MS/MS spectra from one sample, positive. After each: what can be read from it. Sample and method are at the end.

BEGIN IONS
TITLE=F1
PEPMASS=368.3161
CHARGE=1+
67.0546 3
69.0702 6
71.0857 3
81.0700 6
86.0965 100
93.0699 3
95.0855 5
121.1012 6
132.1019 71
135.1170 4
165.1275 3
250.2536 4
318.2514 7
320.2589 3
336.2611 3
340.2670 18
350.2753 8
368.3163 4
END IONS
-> [M+H]+ of FA 16:1 amide of leucine, C22H41NO3. Estimated probability 0.90. Eluted at 7.7 min.
Peak formulas, by exact mass: 69.0702 C5H9+; 81.0700 C6H9+; 86.0965 C5H12N+; 95.0855 C7H11+; 132.1019 C6H14NO2+; 250.2536 C17H32N+; 368.3163 C22H42NO3+ (precursor)

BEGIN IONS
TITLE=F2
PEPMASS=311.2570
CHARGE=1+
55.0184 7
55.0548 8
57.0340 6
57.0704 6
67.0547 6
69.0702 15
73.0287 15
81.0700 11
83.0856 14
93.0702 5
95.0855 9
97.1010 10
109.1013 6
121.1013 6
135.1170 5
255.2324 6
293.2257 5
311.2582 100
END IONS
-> Composition C19H35O3+; not identified further. Class: Glycerolipids. Estimated probability 1.00. Eluted at 7.6 min.
Peak formulas, by exact mass: 55.0184 C3H3O+; 55.0548 C4H7+; 57.0340 C3H5O+; 57.0704 C4H9+; 67.0547 C5H7+; 69.0702 C5H9+; 73.0287 C3H5O2+; 81.0700 C6H9+; 83.0856 C6H11+; 93.0702 C7H9+; 95.0855 C7H11+; 97.1010 C7H13+; 109.1013 C8H13+; 135.1170 C10H15+; 255.2324 C16H31O2+ (loss of C3H4O); 311.2582 C19H35O3+ (precursor)

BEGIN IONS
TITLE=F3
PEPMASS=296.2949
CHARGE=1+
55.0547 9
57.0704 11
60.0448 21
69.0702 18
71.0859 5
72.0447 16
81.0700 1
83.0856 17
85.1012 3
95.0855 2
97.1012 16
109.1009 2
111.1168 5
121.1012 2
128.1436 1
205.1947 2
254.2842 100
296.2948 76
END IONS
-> Composition C19H38NO+; not identified further. Estimated probability 1.00. Eluted at 7.6 min.
Peak formulas, by exact mass: 55.0547 C4H7+; 57.0704 C4H9+; 60.0448 C2H6NO+; 69.0702 C5H9+; 71.0859 C5H11+; 72.0447 C3H6NO+; 83.0856 C6H11+; 97.1012 C7H13+; 111.1168 C8H15+; 254.2842 C17H36N+ (loss of C2H2O); 296.2948 C19H38NO+ (precursor)

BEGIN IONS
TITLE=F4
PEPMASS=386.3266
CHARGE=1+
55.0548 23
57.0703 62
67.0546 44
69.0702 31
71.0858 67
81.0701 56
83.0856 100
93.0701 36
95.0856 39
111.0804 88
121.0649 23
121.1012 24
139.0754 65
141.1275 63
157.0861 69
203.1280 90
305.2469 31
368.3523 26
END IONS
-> Ion formula probably C22H44NO4+. Estimated probability 0.74. Eluted at 7.6 min.
Peak formulas, by exact mass: 55.0548 C4H7+; 57.0703 C4H9+; 67.0546 C5H7+; 69.0702 C5H9+; 71.0858 C5H11+; 81.0701 C6H9+; 83.0856 C6H11+; 93.0701 C7H9+; 95.0856 C7H11+; 111.0804 C7H11O+; 121.0649 C8H9O+; 139.0754 C8H11O2+; 141.1275 C9H17O+; 157.0861 C8H13O3+; 203.1280 C10H19O4+; 305.2469 C20H33O2+ (loss of C2H11NO2)

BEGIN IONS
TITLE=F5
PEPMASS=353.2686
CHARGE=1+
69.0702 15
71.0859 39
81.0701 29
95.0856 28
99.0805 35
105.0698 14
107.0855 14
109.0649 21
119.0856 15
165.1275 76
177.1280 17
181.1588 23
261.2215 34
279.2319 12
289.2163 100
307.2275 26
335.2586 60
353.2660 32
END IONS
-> C21H37O4+; most likely C21H36O4 as [M+H]+. No structure assigned. Estimated probability 0.75. Eluted at 7.4 min.
Peak formulas, by exact mass: 69.0702 C5H9+; 71.0859 C5H11+; 81.0701 C6H9+; 95.0856 C7H11+; 99.0805 C6H11O+; 105.0698 C8H9+; 107.0855 C8H11+; 109.0649 C7H9O+; 119.0856 C9H11+; 165.1275 C11H17O+; 177.1280 C12H17O+; 181.1588 C12H21O+; 261.2215 C18H29O+ (loss of C3H8O3); 279.2319 C18H31O2+ (loss of C3H6O2); 289.2163 C19H29O2+ (loss of C2H8O2); 307.2275 C19H31O3+ (loss of C2H6O); 335.2586 C21H35O3+ (loss of H2O); 353.2660 C21H37O4+ (precursor)

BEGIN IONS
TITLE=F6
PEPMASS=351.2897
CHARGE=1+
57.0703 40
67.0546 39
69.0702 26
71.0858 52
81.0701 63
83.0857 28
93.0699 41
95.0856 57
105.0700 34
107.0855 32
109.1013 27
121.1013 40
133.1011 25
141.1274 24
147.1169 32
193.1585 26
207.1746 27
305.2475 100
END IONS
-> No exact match. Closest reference: FA 18:3;O ([M+H]+ 295.2268), shifted by +56.0626 (+C4H8). So [M+H]+ of C22H38O3. Treat the relationship as a lead only. Eluted at 7.5 min.
Peak formulas, by exact mass: 57.0703 C4H9+; 67.0546 C5H7+; 69.0702 C5H9+; 71.0858 C5H11+; 81.0701 C6H9+; 83.0857 C6H11+; 93.0699 C7H9+; 95.0856 C7H11+; 105.0700 C8H9+; 107.0855 C8H11+; 109.1013 C8H13+; 147.1169 C11H15+; 193.1585 C13H21O+; 207.1746 C14H23O+

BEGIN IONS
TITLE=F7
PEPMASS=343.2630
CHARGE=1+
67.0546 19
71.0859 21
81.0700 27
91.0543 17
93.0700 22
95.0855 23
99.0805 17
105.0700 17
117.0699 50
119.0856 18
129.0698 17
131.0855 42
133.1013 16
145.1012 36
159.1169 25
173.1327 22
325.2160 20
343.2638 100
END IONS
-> Composition C23H35O2+; not identified further. Estimated probability 1.00. Eluted at 7.4 min.
Peak formulas, by exact mass: 67.0546 C5H7+; 71.0859 C5H11+; 81.0700 C6H9+; 91.0543 C7H7+; 93.0700 C7H9+; 95.0855 C7H11+; 99.0805 C6H11O+; 105.0700 C8H9+; 117.0699 C9H9+; 119.0856 C9H11+; 129.0698 C10H9+; 131.0855 C10H11+; 145.1012 C11H13+; 159.1169 C12H15+; 173.1327 C13H17+; 343.2638 C23H35O2+ (precursor)

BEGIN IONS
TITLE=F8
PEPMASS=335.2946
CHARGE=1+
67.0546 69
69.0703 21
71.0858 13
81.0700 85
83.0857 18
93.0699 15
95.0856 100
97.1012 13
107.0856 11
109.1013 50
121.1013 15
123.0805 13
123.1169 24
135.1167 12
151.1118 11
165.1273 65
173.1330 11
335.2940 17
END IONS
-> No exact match. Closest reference: FA 18:3 methyl ester ([M+H]+ 293.2475), shifted by +42.0470 (+C3H6). So [M+H]+ of C22H38O2. Probably C3H6 more (longer chain); the site is not known. Treat the relationship as a lead only. Eluted at 7.7 min.
Peak formulas, by exact mass: 67.0546 C5H7+; 69.0703 C5H9+; 71.0858 C5H11+; 81.0700 C6H9+; 83.0857 C6H11+; 93.0699 C7H9+; 95.0856 C7H11+; 97.1012 C7H13+; 107.0856 C8H11+; 109.1013 C8H13+; 123.0805 C8H11O+; 123.1169 C9H15+; 135.1167 C10H15+; 151.1118 C10H15O+; 165.1273 C11H17O+; 173.1330 C13H17+; 335.2940 C22H39O2+ (precursor)

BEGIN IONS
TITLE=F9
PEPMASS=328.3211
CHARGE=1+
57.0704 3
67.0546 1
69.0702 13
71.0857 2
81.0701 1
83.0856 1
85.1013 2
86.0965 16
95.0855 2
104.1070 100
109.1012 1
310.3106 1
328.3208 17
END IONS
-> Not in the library, but it fragments like Pentadecanoyl Ethanolamide (CCCCCCCCCCCCCCC(=O)NCCO) offset by +42.0470 = +C3H6. So [M+H]+ of C20H41NO2. Most simply C3H6 more (longer chain), position undetermined. The scaffold is a hypothesis. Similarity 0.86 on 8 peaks. Eluted at 7.6 min.
Peak formulas, by exact mass: 57.0704 C4H9+; 67.0546 C5H7+; 69.0702 C5H9+; 71.0857 C5H11+; 81.0701 C6H9+; 83.0856 C6H11+; 85.1013 C6H13+; 95.0855 C7H11+; 104.1070 C5H14NO+; 109.1012 C8H13+; 310.3106 C20H40NO+ (loss of H2O); 328.3208 C20H42NO2+ (precursor)

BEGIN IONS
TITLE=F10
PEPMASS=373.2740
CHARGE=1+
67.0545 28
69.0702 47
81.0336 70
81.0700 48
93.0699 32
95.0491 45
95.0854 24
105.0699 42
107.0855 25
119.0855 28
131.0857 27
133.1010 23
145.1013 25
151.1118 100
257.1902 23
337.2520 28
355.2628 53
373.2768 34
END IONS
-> Composition C24H37O3+; not identified further. Estimated probability 0.98. Eluted at 7.5 min.
Peak formulas, by exact mass: 67.0545 C5H7+; 69.0702 C5H9+; 81.0336 C5H5O+; 81.0700 C6H9+; 93.0699 C7H9+; 95.0491 C6H7O+; 95.0854 C7H11+; 105.0699 C8H9+; 107.0855 C8H11+; 119.0855 C9H11+; 131.0857 C10H11+; 145.1013 C11H13+; 151.1118 C10H15O+; 257.1902 C18H25O+; 337.2520 C24H33O+ (loss of 2 H2O); 355.2628 C24H35O2+ (loss of H2O); 373.2768 C24H37O3+ (precursor)
Possible structures for C24H38O4 [M+H-H2O]+ (probability): 0.07 CCCCCC1(C(O)C=CC2=C(CCCCCCC(=O)O)C(=O)CC2)CCC1; 0.04 CCCCCC(O)(CC=CC1C=CC(=O)C1CCCCCCC(=O)O)C1CC1; 0.89 other

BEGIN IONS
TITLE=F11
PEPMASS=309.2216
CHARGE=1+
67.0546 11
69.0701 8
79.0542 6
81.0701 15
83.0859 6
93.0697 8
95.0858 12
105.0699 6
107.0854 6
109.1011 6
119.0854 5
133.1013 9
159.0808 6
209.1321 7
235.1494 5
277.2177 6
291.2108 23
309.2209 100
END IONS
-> Ion formula probably C22H29O+. Estimated probability 0.54. Eluted at 7.7 min.
Peak formulas, by exact mass: 67.0546 C5H7+; 69.0701 C5H9+; 79.0542 C6H7+; 81.0701 C6H9+; 83.0859 C6H11+; 93.0697 C7H9+; 95.0858 C7H11+; 105.0699 C8H9+; 107.0854 C8H11+; 109.1011 C8H13+; 119.0854 C9H11+; 159.0808 C11H11O+; 209.1321 C16H17+; 291.2108 C22H27+ (loss of H2O); 309.2209 C22H29O+ (precursor)

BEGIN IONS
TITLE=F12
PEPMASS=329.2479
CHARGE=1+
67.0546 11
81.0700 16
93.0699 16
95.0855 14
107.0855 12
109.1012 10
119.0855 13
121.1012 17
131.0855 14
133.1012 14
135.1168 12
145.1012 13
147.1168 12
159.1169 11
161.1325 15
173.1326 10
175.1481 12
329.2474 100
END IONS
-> Composition C22H33O2+; not identified further. Class: Fatty Acyls. Estimated probability 1.00. Eluted at 7.7 min.
Peak formulas, by exact mass: 67.0546 C5H7+; 81.0700 C6H9+; 93.0699 C7H9+; 95.0855 C7H11+; 107.0855 C8H11+; 109.1012 C8H13+; 119.0855 C9H11+; 131.0855 C10H11+; 135.1168 C10H15+; 145.1012 C11H13+; 147.1168 C11H15+; 159.1169 C12H15+; 161.1325 C12H17+; 173.1326 C13H17+; 175.1481 C13H19+; 329.2474 C22H33O2+ (precursor)

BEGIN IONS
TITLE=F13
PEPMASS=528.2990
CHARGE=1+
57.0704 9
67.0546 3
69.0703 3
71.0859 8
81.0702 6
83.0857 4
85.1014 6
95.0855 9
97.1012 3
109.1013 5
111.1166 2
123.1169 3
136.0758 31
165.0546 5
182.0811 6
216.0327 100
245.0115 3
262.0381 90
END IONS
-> Level 3: related to the [M+H]+ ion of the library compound, CCCCCCCCCCCCCCCCCC(=O)NC(Cc1ccc(O)cc1)C(=O)O, with +O3S (+79.9568 Da). So [M+H]+ of C27H45NO7S. The scaffold is a hypothesis. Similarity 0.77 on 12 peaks. Eluted at 7.7 min.
Peak formulas, by exact mass: 71.0859 C5H11+; 81.0702 C6H9+; 83.0857 C6H11+; 85.1014 C6H13+; 95.0855 C7H11+; 97.1012 C7H13+; 109.1013 C8H13+; 111.1166 C8H15+; 136.0758 C8H10NO+; 165.0546 C9H9O3+; 182.0811 C9H12NO3+; 216.0327 C8H10NO4S+; 245.0115 C9H9O6S+; 262.0381 C9H12NO6S+

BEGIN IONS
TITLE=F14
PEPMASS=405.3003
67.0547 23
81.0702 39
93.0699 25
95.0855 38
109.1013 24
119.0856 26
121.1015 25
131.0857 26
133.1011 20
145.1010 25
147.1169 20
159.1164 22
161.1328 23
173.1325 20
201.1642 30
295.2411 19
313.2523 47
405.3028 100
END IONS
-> Unknown. Eluted at 7.6 min.

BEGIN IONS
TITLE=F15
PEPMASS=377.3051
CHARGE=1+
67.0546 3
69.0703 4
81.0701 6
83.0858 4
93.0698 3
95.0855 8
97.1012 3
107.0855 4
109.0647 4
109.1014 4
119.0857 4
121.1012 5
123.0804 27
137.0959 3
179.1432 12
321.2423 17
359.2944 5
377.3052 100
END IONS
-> Composition C24H41O3+; not identified further. Estimated probability 0.99. Eluted at 7.7 min.
Peak formulas, by exact mass: 67.0546 C5H7+; 69.0703 C5H9+; 81.0701 C6H9+; 83.0858 C6H11+; 93.0698 C7H9+; 95.0855 C7H11+; 97.1012 C7H13+; 107.0855 C8H11+; 109.0647 C7H9O+; 109.1014 C8H13+; 119.0857 C9H11+; 123.0804 C8H11O+; 137.0959 C9H13O+; 179.1432 C12H19O+; 321.2423 C20H33O3+ (loss of C4H8); 359.2944 C24H39O2+ (loss of H2O); 377.3052 C24H41O3+ (precursor)
Possible structures for C24H40O3 [M+H]+ (probability): 0.17 CCCCCc1oc(C=CCCCCCCCCCCC(=O)O)c(C)c1C (in silico); 0.83 other

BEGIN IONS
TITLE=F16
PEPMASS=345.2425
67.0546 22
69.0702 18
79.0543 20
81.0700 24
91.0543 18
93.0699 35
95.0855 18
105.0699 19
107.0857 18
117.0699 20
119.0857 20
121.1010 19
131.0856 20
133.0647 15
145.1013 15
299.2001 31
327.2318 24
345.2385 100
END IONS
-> Not annotated. Eluted at 7.6 min.

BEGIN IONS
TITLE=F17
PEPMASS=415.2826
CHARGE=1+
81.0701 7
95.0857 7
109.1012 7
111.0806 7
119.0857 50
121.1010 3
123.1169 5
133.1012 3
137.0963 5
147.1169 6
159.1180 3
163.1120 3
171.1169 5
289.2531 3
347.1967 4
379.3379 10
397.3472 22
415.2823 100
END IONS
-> C24H40NaO4+; most likely C24H40O4 as [M+Na]+. No structure assigned. Estimated probability 0.96. Eluted at 7.4 min.
Peak formulas, by exact mass: 81.0701 C6H9+; 95.0857 C7H11+; 109.1012 C8H13+; 111.0806 C7H11O+; 119.0857 C9H11+; 123.1169 C9H15+; 137.0963 C9H13O+; 147.1169 C11H15+; 163.1120 C11H15O+; 171.1169 C13H15+; 289.2531 C20H33O+; 415.2823 C24H40NaO4+ (precursor)

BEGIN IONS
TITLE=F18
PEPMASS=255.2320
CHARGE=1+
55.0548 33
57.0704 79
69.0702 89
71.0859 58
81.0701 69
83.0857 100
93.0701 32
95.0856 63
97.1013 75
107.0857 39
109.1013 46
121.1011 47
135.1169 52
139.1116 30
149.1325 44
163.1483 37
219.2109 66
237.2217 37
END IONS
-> Composition C16H31O2+; not identified further. Class: Fatty Acyls. Estimated probability 1.00. Eluted at 7.7 min.
Peak formulas, by exact mass: 55.0548 C4H7+; 57.0704 C4H9+; 69.0702 C5H9+; 71.0859 C5H11+; 81.0701 C6H9+; 83.0857 C6H11+; 93.0701 C7H9+; 95.0856 C7H11+; 97.1013 C7H13+; 107.0857 C8H11+; 109.1013 C8H13+; 135.1169 C10H15+; 139.1116 C9H15O+; 219.2109 C16H27+ (loss of 2 H2O); 237.2217 C16H29O+ (loss of H2O)

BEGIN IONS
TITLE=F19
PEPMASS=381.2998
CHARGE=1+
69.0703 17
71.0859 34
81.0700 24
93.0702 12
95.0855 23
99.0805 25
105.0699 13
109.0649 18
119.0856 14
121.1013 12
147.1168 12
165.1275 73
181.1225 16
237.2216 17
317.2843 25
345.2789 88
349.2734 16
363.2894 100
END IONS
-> Composition C23H41O4+; not identified further. Estimated probability 0.99. Eluted at 7.4 min.
Peak formulas, by exact mass: 69.0703 C5H9+; 71.0859 C5H11+; 81.0700 C6H9+; 93.0702 C7H9+; 95.0855 C7H11+; 99.0805 C6H11O+; 105.0699 C8H9+; 109.0649 C7H9O+; 119.0856 C9H11+; 147.1168 C11H15+; 165.1275 C11H17O+; 181.1225 C11H17O2+; 237.2216 C16H29O+; 317.2843 C22H37O+ (loss of CH2O2 + H2O); 345.2789 C23H37O2+ (loss of 2 H2O); 349.2734 C22H37O3+ (loss of CH4O); 363.2894 C23H39O3+ (loss of H2O)

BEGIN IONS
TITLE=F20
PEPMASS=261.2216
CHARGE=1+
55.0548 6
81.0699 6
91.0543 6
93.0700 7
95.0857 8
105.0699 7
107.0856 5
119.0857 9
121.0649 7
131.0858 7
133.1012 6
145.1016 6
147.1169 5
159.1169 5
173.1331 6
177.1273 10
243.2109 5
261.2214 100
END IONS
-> Composition C18H29O+; not identified further. Estimated probability 1.00. Eluted at 7.4 min.
Peak formulas, by exact mass: 55.0548 C4H7+; 81.0699 C6H9+; 91.0543 C7H7+; 93.0700 C7H9+; 95.0857 C7H11+; 105.0699 C8H9+; 107.0856 C8H11+; 119.0857 C9H11+; 121.0649 C8H9O+; 131.0858 C10H11+; 145.1016 C11H13+; 147.1169 C11H15+; 159.1169 C12H15+; 173.1331 C13H17+ (loss of C5H12O); 177.1273 C12H17O+ (loss of C6H12); 243.2109 C18H27+ (loss of H2O); 261.2214 C18H29O+ (precursor)

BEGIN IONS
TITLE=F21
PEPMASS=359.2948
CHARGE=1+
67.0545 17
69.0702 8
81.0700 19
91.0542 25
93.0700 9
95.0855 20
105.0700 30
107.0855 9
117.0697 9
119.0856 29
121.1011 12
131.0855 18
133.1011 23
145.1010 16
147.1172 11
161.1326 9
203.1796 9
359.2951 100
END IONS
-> Composition C24H39O2+; not identified further. Class: Fatty Acyls. Estimated probability 1.00. Eluted at 7.6 min.
Peak formulas, by exact mass: 67.0545 C5H7+; 69.0702 C5H9+; 81.0700 C6H9+; 91.0542 C7H7+; 93.0700 C7H9+; 95.0855 C7H11+; 105.0700 C8H9+; 107.0855 C8H11+; 117.0697 C9H9+; 119.0856 C9H11+; 131.0855 C10H11+; 145.1010 C11H13+; 147.1172 C11H15+; 161.1326 C12H17+; 203.1796 C15H23+; 359.2951 C24H39O2+ (precursor)

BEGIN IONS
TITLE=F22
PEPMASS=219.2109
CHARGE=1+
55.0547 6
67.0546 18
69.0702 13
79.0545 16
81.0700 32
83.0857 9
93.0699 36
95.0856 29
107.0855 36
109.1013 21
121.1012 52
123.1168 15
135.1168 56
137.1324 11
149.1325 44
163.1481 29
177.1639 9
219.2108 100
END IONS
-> Composition C16H27+; not identified further. Estimated probability 1.00. Eluted at 7.8 min.
Peak formulas, by exact mass: 55.0547 C4H7+; 67.0546 C5H7+; 69.0702 C5H9+; 79.0545 C6H7+; 81.0700 C6H9+; 83.0857 C6H11+; 93.0699 C7H9+; 95.0856 C7H11+; 107.0855 C8H11+; 109.1013 C8H13+; 123.1168 C9H15+ (loss of C7H12); 135.1168 C10H15+ (loss of C6H12); 137.1324 C10H17+ (loss of C6H10); 149.1325 C11H17+ (loss of C5H10); 163.1481 C12H19+ (loss of C4H8); 177.1639 C13H21+ (loss of C3H6); 219.2108 C16H27+ (precursor)

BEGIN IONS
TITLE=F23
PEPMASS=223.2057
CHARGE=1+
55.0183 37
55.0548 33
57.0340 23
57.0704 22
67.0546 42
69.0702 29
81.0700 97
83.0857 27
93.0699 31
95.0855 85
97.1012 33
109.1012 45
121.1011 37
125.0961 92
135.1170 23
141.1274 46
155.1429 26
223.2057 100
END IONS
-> Composition C15H27O+; not identified further. Estimated probability 1.00. Eluted at 7.5 min.
Peak formulas, by exact mass: 55.0183 C3H3O+; 55.0548 C4H7+; 57.0340 C3H5O+; 57.0704 C4H9+; 67.0546 C5H7+; 69.0702 C5H9+; 81.0700 C6H9+; 83.0857 C6H11+; 93.0699 C7H9+; 95.0855 C7H11+; 97.1012 C7H13+; 109.1012 C8H13+; 125.0961 C8H13O+ (loss of C7H14); 135.1170 C10H15+ (loss of C5H12O); 141.1274 C9H17O+ (loss of C6H10); 155.1429 C10H19O+ (loss of C5H8); 223.2057 C15H27O+ (precursor)

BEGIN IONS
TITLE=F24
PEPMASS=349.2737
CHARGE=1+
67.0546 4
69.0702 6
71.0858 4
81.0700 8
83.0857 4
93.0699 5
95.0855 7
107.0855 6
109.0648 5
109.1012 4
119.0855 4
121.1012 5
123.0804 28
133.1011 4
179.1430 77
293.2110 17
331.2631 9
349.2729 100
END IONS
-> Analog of FA 18:3;O; mass difference +54.0470, +C4H6. Formula C22H36O3, [M+H]+. Treat the relationship as a lead only. Eluted at 7.5 min.
Peak formulas, by exact mass: 67.0546 C5H7+; 69.0702 C5H9+; 71.0858 C5H11+; 81.0700 C6H9+; 83.0857 C6H11+; 93.0699 C7H9+; 95.0855 C7H11+; 107.0855 C8H11+; 109.0648 C7H9O+; 109.1012 C8H13+; 119.0855 C9H11+; 179.1430 C12H19O+; 331.2631 C22H35O2+ (loss of H2O); 349.2729 C22H37O3+ (precursor)

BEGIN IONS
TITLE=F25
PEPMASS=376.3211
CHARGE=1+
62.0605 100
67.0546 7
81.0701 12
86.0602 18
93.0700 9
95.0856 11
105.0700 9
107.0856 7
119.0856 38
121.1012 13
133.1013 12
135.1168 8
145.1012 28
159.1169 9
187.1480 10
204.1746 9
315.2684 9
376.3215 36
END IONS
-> Level 3: NAE 22:4 | C24H41NO2 | [M+H]+. Eluted at 7.6 min.
Peak formulas, by exact mass: 62.0605 C2H8NO+; 67.0546 C5H7+; 81.0701 C6H9+; 86.0602 C4H8NO+; 93.0700 C7H9+; 95.0856 C7H11+; 105.0700 C8H9+; 107.0856 C8H11+; 119.0856 C9H11+; 135.1168 C10H15+; 145.1012 C11H13+; 159.1169 C12H15+; 187.1480 C14H19+; 204.1746 C14H22N+; 315.2684 C22H35O+ (loss of C2H7NO); 376.3215 C24H42NO2+ (precursor)

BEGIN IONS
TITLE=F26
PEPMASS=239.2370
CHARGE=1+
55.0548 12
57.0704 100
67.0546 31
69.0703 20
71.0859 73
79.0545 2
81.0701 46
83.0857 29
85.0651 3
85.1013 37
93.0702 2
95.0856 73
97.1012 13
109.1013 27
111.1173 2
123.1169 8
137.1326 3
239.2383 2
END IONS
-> Composition C16H31O+; not identified further. Class: Fatty Acyls. Estimated probability 1.00. Eluted at 7.7 min.
Peak formulas, by exact mass: 55.0548 C4H7+; 57.0704 C4H9+; 67.0546 C5H7+; 69.0703 C5H9+; 71.0859 C5H11+; 81.0701 C6H9+; 83.0857 C6H11+; 85.1013 C6H13+; 95.0856 C7H11+; 97.1012 C7H13+; 109.1013 C8H13+; 123.1169 C9H15+; 239.2383 C16H31O+ (precursor)

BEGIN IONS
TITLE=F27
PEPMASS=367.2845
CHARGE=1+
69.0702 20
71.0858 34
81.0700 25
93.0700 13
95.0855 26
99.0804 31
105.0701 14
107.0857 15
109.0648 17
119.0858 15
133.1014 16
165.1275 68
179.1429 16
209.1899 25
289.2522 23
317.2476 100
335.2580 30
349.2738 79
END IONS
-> Composition C22H39O4+; not identified further. Estimated probability 0.99. Eluted at 7.8 min.
Peak formulas, by exact mass: 69.0702 C5H9+; 71.0858 C5H11+; 81.0700 C6H9+; 93.0700 C7H9+; 95.0855 C7H11+; 99.0804 C6H11O+; 105.0701 C8H9+; 107.0857 C8H11+; 109.0648 C7H9O+; 119.0858 C9H11+; 165.1275 C11H17O+; 179.1429 C12H19O+; 209.1899 C14H25O+; 289.2522 C20H33O+ (loss of C2H6O3); 317.2476 C21H33O2+ (loss of CH6O2); 335.2580 C21H35O3+ (loss of CH4O); 349.2738 C22H37O3+ (loss of H2O)

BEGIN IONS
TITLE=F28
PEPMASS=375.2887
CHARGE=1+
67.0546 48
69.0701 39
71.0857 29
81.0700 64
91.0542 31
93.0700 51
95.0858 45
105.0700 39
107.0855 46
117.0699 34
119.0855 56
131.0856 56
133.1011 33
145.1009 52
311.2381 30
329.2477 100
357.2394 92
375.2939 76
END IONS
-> Composition C24H39O3+; not identified further. Estimated probability 0.93. Eluted at 7.6 min.
Peak formulas, by exact mass: 67.0546 C5H7+; 69.0701 C5H9+; 71.0857 C5H11+; 81.0700 C6H9+; 91.0542 C7H7+; 93.0700 C7H9+; 95.0858 C7H11+; 105.0700 C8H9+; 107.0855 C8H11+; 117.0699 C9H9+; 119.0855 C9H11+; 131.0856 C10H11+; 145.1009 C11H13+; 311.2381 C22H31O+ (loss of C2H8O2); 329.2477 C22H33O2+ (loss of C2H6O)

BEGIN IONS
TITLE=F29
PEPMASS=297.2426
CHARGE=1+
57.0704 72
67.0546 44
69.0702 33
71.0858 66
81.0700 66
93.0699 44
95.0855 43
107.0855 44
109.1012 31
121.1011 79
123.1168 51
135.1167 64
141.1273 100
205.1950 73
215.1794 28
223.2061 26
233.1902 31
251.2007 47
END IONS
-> Composition C18H33O3+; not identified further. Estimated probability 1.00. Eluted at 7.6 min.
Peak formulas, by exact mass: 57.0704 C4H9+; 67.0546 C5H7+; 69.0702 C5H9+; 71.0858 C5H11+; 81.0700 C6H9+; 93.0699 C7H9+; 95.0855 C7H11+; 107.0855 C8H11+; 109.1012 C8H13+; 123.1168 C9H15+; 135.1167 C10H15+; 141.1273 C9H17O+; 205.1950 C15H25+ (loss of C3H8O3); 215.1794 C16H23+ (loss of C2H10O3); 223.2061 C15H27O+ (loss of C3H6O2); 233.1902 C16H25O+ (loss of C2H8O2); 251.2007 C16H27O2+ (loss of C2H6O)

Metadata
Source given for the study: environmental samples
MS platform: Q Exactive
Method: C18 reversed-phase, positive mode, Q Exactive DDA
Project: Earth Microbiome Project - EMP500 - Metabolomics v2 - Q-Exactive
